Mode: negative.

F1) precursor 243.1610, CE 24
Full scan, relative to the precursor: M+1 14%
243.160|100 = C13H23O4- precursor;241.218|59;241.181|8
241.146|4;226.153|4;225.150|59 = C13H21O3- (H2O lost)
181.160|19 = C12H21O- (CH2O3 lost);118.024|4;92.004|4
59.013|10 = C2H3O2- (C11H20O2 lost)
C13H23O4-; most likely C13H24O4 as [M-H]-. No structure assigned. Retention 1.5 min.
Possible structures for C13H24O4 [M-H]- (probability): Brassylic acid, O=C(O)CCCCCCCCCCCC(=O)O (0.26); 2-propan-2-yldecanedioic acid, CC(C)C(CCCCCCCC(=O)O)C(=O)O (0.06); other (0.68)

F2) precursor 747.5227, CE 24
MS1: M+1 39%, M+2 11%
747.521|17 = C40H76O10P- precursor;282.253|17;281.250|100 = C18H33O2-
255.234|49 = C16H31O2-;200.781|11;173.844|12
152.995|11 = C3H6O5P-;61.987|21
PG 16:0_18:1, C40H77O10P, [M-H]-; phosphatidylglycerol (or its isomer BMP) by its class-specific fragments. Retention 11.3 min.

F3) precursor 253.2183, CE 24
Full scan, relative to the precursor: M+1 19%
253.218|77 = C16H29O2- precursor;209.154|100 = C13H21O2- (C3H8 lost);194.937|15
192.002|12;133.142|12
Ion formula C16H29O2-; adduct and structure open. Retention 1.8 min.

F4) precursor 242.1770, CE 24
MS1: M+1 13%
242.176|100 = C13H24NO3- precursor;226.153|3;225.150|21 = C13H21O3- (NH3 lost)
224.165|2 = C13H22NO2- (H2O lost);198.186|1 = C12H24NO- (CO2 lost);181.160|8 = C12H21O- (CH3NO2 lost)
59.012|2 = C2H3O2- (C11H21NO lost)
C13H24NO3-; most likely C13H25NO3 as [M-H]-. No structure assigned. Retention 1.7 min.
Possible structures for C13H25NO3 [M-H]- (probability): 13-amino-13-oxotridecanoic acid, NC(=O)CCCCCCCCCCCC(=O)O (in silico) (0.17); other (0.83)

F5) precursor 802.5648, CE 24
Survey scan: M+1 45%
742.546|19;654.040|16;432.363|15
407.808|14;403.449|14;391.925|15
367.237|16;281.249|19 = C18H33O2-;279.233|100 = C18H31O2-
255.233|38 = C16H31O2-;253.218|13 = C16H29O2-;92.076|22
83.024|34;60.971|10
phosphatidylcholine; PC 34:2; C42H80NO8P; [M+HCOO]-. Retention 13.1 min.

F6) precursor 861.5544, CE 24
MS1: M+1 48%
861.547|100 = C45H82O13P- precursor;801.779|31;655.794|30
648.571|30;468.107|33;281.250|64 = C18H33O2-
279.238|29;241.012|55 = C6H10O8P-;203.766|24
92.075|38;90.964|25
Head-group and chain ions give phosphatidylinositol: PI 18:1_18:1, C45H83O13P, [M-H]-. Chain lengths come from the fragments; sn-positions and double-bond positions are open. Retention 11.3 min.

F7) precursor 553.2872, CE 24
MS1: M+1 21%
553.285|9 = C24H50NaO8S2- precursor;266.151|13;265.149|100 = C12H25O4S-
Ion formula C24H50NaO8S2-; adduct and structure open. Another ion of the same compound would help confirm this. Retention 4.8 min.

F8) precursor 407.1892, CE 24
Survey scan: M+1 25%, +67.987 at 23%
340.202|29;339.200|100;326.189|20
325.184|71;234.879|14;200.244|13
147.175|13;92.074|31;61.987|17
Not annotated. Retention 12.9 min.

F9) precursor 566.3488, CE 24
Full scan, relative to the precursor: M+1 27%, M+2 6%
506.326|47 = C25H49NO7P- (C2H4O2 lost);378.968|17;281.249|100 = C18H33O2-
257.127|17;242.195|16;92.073|34
Level 3: LPC 18:1 | C26H52NO7P | [M+HCOO]-. Retention 7.9 min.

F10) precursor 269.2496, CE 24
269.249|100 = C17H33O2- precursor;267.233|11;167.943|5
92.076|10;59.013|42 = C2H3O2-
C17H33O2-; most likely C17H34O2 as [M-H]-. No structure assigned. Retention 9.1 min.

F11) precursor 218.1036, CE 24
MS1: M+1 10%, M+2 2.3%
218.103|44 = C9H16NO5- precursor;198.918|8;146.081|42 = C6H12NO3- (C3H4O2 lost)
96.968|62;88.039|100 = C3H6NO2- (C6H10O3 lost);78.958|16
71.013|7 = C3H3O2- (C6H13NO3 lost)
C9H16NO5-; most likely C9H17NO5 as [M-H]-. No structure assigned. Retention 1.0 min.

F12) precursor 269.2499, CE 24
269.250|100 = C17H33O2- precursor;267.234|13;156.051|7
92.074|8;61.987|7;59.013|61 = C2H3O2-
56.896|6;55.064|7
Ion formula C17H33O2-; adduct and structure open. Retention 12.6 min.

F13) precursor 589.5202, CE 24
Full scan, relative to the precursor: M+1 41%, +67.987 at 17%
589.519|40 = C36H70NaO4- precursor;284.268|12;283.265|100 = C18H35O2-
283.233|4;92.077|7;92.071|5
61.987|10
Ion formula C36H70NaO4-; adduct and structure open. Another ion of the same compound would help confirm this. Retention 10.3 min.

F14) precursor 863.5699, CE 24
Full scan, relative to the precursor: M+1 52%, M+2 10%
863.567|100 = C45H84O13P- precursor;805.073|27;616.173|23
419.257|36;337.252|20;283.264|53 = C18H35O2-
281.249|56 = C18H33O2-;276.181|23;241.012|60 = C6H10O8P-
178.000|25;92.073|30
Level 3: PI 18:0_18:1 | C45H85O13P | [M-H]-. Retention 11.9 min.

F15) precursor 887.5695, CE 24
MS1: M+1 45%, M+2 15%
887.571|100 = C47H84O13P- precursor;870.080|36;735.481|36
645.391|36;465.971|33;305.248|45 = C20H33O2-
283.265|64 = C18H35O2-;241.013|57;122.981|34
92.073|33;83.105|26;61.987|25
Fragments are those of a phosphatidylinositol. Mass fits PI 18:0_20:3, C47H85O13P, as [M-H]-. Retention 11.5 min.

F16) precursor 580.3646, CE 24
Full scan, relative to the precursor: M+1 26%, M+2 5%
506.326|63 = C25H49NO7P- (C3H6O2 lost);453.856|22;282.254|24
281.250|100 = C18H33O2-;153.119|19;61.987|30
59.012|33
Ion formula C28H55NO9P-; adduct and structure open. Retention 7.9 min.

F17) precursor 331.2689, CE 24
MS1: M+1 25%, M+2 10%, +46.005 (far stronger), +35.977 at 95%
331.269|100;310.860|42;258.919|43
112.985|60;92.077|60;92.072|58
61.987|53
Unknown. Retention 12.6 min.

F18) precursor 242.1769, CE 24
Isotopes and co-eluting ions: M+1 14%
242.176|100 = C13H24NO3- precursor;225.149|20 = C13H21O3- (NH3 lost);197.907|5
196.144|5;181.159|5 = C12H21O- (CH3NO2 lost);76.996|4
61.987|27
Ion formula C13H24NO3-; adduct and structure open. Retention 9.6 min.

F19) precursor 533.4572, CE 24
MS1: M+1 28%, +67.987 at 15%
533.456|32 = C32H62NaO4- precursor;482.721|10;256.236|14
255.234|100 = C16H31O2-;227.177|7;186.985|7
172.124|7;172.016|7;146.865|7
122.832|7;92.074|18;58.011|7
Ion formula C32H62NaO4-; adduct and structure open. Another ion of the same compound would help confirm this. Retention 9.1 min.

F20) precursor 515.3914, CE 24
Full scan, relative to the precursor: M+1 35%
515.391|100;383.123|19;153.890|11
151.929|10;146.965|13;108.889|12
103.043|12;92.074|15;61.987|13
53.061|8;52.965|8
No annotation. Retention 11.5 min.

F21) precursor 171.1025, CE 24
171.102|100 = C9H15O3- precursor;169.123|9;153.091|10 = C9H13O2- (H2O lost)
127.112|34 = C8H15O- (CO2 lost);127.075|11 = C7H11O2- (C2H4O lost);104.859|7
89.023|24 = C3H5O3- (C6H10 lost);71.049|6;56.976|6
Ion formula C9H15O3-; adduct and structure open. Retention 1.4 min.

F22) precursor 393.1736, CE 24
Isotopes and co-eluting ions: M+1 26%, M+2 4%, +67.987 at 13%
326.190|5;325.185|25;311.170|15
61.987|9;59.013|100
No confident match or formula. Retention 12.6 min.

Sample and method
Organism: Homo sapiens
Instrument: Thermo Q Exactive Orbitrap
Preparation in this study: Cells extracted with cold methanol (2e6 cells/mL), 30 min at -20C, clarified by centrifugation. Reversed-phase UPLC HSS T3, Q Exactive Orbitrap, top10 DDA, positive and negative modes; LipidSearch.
Run details: strain: K562; material: cultured cells; genotype: IFITM3 overexpression; group: K562 Oe-IFITM3; chromatography: Reversed phase; ACQUITY UPLC HSS T3 (150 x 2.1mm,1.8um)
Dataset: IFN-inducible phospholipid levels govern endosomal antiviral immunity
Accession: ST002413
